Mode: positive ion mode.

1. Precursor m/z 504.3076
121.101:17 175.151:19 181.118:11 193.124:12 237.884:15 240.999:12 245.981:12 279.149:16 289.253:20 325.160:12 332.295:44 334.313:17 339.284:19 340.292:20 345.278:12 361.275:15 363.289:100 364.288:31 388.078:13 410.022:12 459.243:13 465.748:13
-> [M+H]+ of LPE 20:3, C25H46NO7P (rule-based lipid annotation). Elutes at 8.8 min.
Peak assignments: 121.101 = C9H13+; 289.253 = C20H33O+; 332.295 = C22H38NO+; 345.278 = C23H37O2+; 361.275 = C23H37O3+; 363.289 = C23H39O3+

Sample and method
Organism: Homo sapiens
MS platform: maXis
Preparation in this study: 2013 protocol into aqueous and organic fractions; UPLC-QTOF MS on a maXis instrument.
Method: aqueous extract, maXis
Material: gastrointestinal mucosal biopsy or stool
Data set: Human dataset
Tags: Human, Gastrointestinal tract
Accession: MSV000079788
